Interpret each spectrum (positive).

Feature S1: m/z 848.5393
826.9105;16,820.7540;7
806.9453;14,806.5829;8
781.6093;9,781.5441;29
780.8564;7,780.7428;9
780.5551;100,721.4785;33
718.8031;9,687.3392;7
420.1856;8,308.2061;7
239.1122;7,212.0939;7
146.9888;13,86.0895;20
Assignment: No annotation. Elutes at 305 s.

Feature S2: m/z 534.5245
436.9202;7,282.2824;21
264.2694;100,252.2687;22 C17H34N+
96.0774;4,55.0184;4 C3H3O+
Assignment: Head-group and chain ions give ceramide: Cer 18:1;O2/17:0, C35H69NO3, [M+H-H2O]+. Elutes at 358 s.

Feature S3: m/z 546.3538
546.3477;23 C26H54NNaO7P+ precursor,488.0960;3
487.5642;3,487.2782;100 C23H45NaO7P+ (C3H9N lost)
341.3056;5,340.0601;5
146.9825;12,104.1066;70 C5H14NO+
86.0984;12,85.0994;4
Assignment: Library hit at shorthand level: LPC 18:0 | C26H54NO7P | [M+Na]+. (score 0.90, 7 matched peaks). Elutes at 136 s.

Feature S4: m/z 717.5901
685.5593;9,681.6380;6
640.1987;6,626.0637;11
591.1238;6,545.7355;6
442.7227;6,393.8041;7
391.0979;6,379.4167;6
367.3456;10,330.1337;6
184.1621;6,184.1196;18
184.0724;100 C5H15NO4P+,152.8552;6
152.1883;6,53.8960;8
Assignment: [M+H]+ of SM 35:1;O2, C40H81N2O6P (rule-based lipid annotation). Elutes at 312 s.

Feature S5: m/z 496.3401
478.3300;13,258.1155;3
199.2047;9 C13H27O+,184.1570;4
184.0725;100 C5H15NO4P+,179.8139;3
166.0611;3,124.9989;17 C2H6O4P+
104.1074;68 C5H14NO+,86.0949;16
60.0812;6 C3H10N+
Assignment: [M+H]+ of LPC 16:0, C24H50NO7P (rule-based lipid annotation). Elutes at 101 s.

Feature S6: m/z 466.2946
325.3598;10,325.2729;100 C20H37O3+
292.6956;5,266.3137;5
235.1615;5,233.2444;6
165.0778;7,145.0619;9
141.9505;6,109.1453;9
109.1059;9,98.9822;16
97.0986;10,83.0808;32
65.0200;6,48.9557;5
44.0724;6,44.0497;32 C2H6N+
Assignment: Lipid: LPE 17:1 (C22H44NO7P, [M+H]+). Elutes at 82 s.

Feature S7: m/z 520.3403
502.3188;6,337.2568;3
258.1107;3,184.1995;3
184.1733;4,184.0740;100
147.1081;5,124.9964;9
104.1076;54 C5H14NO+,86.0968;9 C5H12N+
60.0839;6
Assignment: Fragments are those of a lysophosphatidylcholine. Mass fits LPC 18:2, C26H50NO7P, as [M+H]+. Elutes at 79 s.

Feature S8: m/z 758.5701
758.5659;22 C42H81NO8P+ precursor,185.0699;3
184.1759;3,184.0721;100 C5H15NO4P+
86.0960;13 C5H12N+
Assignment: Lipid: PC 34:2 (C42H80NO8P, [M+H]+). Sum composition; the individual chains are not resolved. Elutes at 315 s.

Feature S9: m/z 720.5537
720.5468;15 C39H79NO8P+ precursor,664.4786;3
622.9641;4,622.6202;4
613.2818;4,571.5148;3
557.7302;3,288.8004;3
261.9821;3,251.9005;3
232.0244;3,205.1913;3
185.8331;6,184.1960;4
184.0731;100 C5H15NO4P+,86.0936;16
Assignment: Level 3: PC 31:0 | C39H78NO8P | [M+H]+. Elutes at 309 s.

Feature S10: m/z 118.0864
59.0718;10,58.0643;100 C3H8N+ (C2H4O2 lost)
49.0560;6,42.0407;6
Assignment: The ion is C5H12NO2+. Elutes at 123 s.

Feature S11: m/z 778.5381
778.5381;65 C44H77NO8P+ precursor,688.1424;7
652.5671;9,638.0889;8
571.1980;7,543.3762;6
529.3000;22,501.9361;6
466.0705;7,459.3488;7
419.8451;6,188.2206;7
185.9195;10,184.1458;12
184.0727;100 C5H15NO4P+,131.1432;8 C8H19O+
60.0759;16,44.0073;7
Assignment: PC 36:6, C44H76NO8P, [M+H]+; phosphatidylcholine by its class-specific fragments. Elutes at 255 s.

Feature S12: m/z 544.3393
526.3427;7,184.0728;100 C5H15NO4P+
125.0011;4,104.1066;38 C5H14NO+
98.9784;4,86.0966;17 C5H12N+
60.0818;6
Assignment: Fragments are those of a lysophosphatidylcholine. Mass fits LPC 20:4, C28H50NO7P, as [M+H]+. Elutes at 78 s.

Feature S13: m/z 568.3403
508.2287;3,472.1248;3
359.0740;5,258.1014;3
184.1998;5,184.0732;100 C5H15NO4P+
166.0585;6,124.9996;4 C2H6O4P+
104.1067;16 C5H14NO+,86.0988;13
Assignment: Fragments are those of a lysophosphatidylcholine. Mass fits LPC 22:6, C30H50NO7P, as [M+H]+. Elutes at 70 s.

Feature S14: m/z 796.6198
778.4011;6,664.6244;6 C42H82NO4+
657.7573;6,656.3910;6
485.4894;6 C31H65O3+,406.6511;6
358.3905;7,337.3000;10
334.0998;7,306.2982;8
272.1610;24 C10H27NO5P+,256.2859;6
253.0780;7,238.7835;12
184.0739;100,173.1221;6
154.1783;8,132.1050;10
Assignment: Level 3: PC O-38:4 | C46H86NO7P | [M+H]+. Elutes at 368 s.

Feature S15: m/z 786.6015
653.4293;4,184.1677;4
184.0734;100 C5H15NO4P+,86.0963;11 C5H12N+
Assignment: PC 36:2, C44H84NO8P, [M+H]+; phosphatidylcholine by its class-specific fragments. Elutes at 332 s.

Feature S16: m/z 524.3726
524.3766;10,506.3611;3
184.0736;100 C5H15NO4P+,124.9975;5
104.1063;70 C5H14NO+,86.0980;16
60.0822;5
Assignment: LPC 18:0, C26H54NO7P, [M+H]+; lysophosphatidylcholine by its class-specific fragments. Elutes at 133 s.

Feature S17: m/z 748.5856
666.0053;8,645.4865;9
596.9695;11,587.8879;19
510.3533;11 C25H53NO7P+,491.4431;12 C32H59O3+
449.2143;9,442.0702;9
406.4773;11,394.2261;7
359.7074;8,312.3239;8 C20H42NO+
276.7051;8,270.8979;8
261.0806;8,184.0733;100 C5H15NO4P+
127.1444;11,94.8708;10
Assignment: phosphatidylcholine; PC 33:0; C41H82NO8P; [M+H]+. Only the total of carbons and double bonds is known. Elutes at 348 s.

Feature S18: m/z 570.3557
568.0355;5,552.3338;7
434.7257;3,396.3611;6 C28H46N+
222.9451;4,184.1866;4
184.0728;100 C5H15NO4P+,104.1067;96 C5H14NO+
86.0930;4,67.0499;3
60.0791;5
Assignment: Level 3: LPC 22:5 | C30H52NO7P | [M+H]+. Elutes at 92 s.

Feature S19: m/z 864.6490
864.6483;19 C50H91NO8P+ precursor,723.8314;8
667.0260;10,509.9241;5
488.5948;5,457.4532;5
450.0290;6,369.3798;24
329.8087;7,328.1310;6
185.9251;6,185.0887;8
185.0660;7,184.1981;6
184.0742;100 C12H10NO+,122.0788;5
78.8798;5,59.0652;13
Assignment: Fragments are those of a phosphatidylcholine. Mass fits PC 42:5, C50H90NO8P, as [M+H]+. Elutes at 375 s.

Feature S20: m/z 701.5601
625.6304;6,625.4128;40
532.3614;5,454.6584;3
413.7718;11,365.8903;3
184.1637;7,184.0727;100 C5H15NO4P+
71.0749;4
Assignment: Lipid: SM 34:2;O2 (C39H77N2O6P, [M+H]+). Elutes at 260 s.

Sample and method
Sample origin: Rattus norvegicus
Study design: Rats were fed diets differing in starch type (control amylopectin starch, high-amylose resistant starch, whole grain waxy flour, whole grain high-amylose flour). Plasma metabolites, especially indoles and bile salts that gut microbiota may modify, were profiled by mass spectrometry.
Run details: group: pooled sample per diet group; treatment: resistant starch (high-amylose starch); method: lipidomics CSH MS/MS positive; material: plasma
Dataset: Metabolomics Workbench ST000343 - GNPS - Modification of metabolites by gut microbiota in response to diet
Keywords: Metabolomics Workbench, ST000343, Case-Control (3 groups)
MassIVE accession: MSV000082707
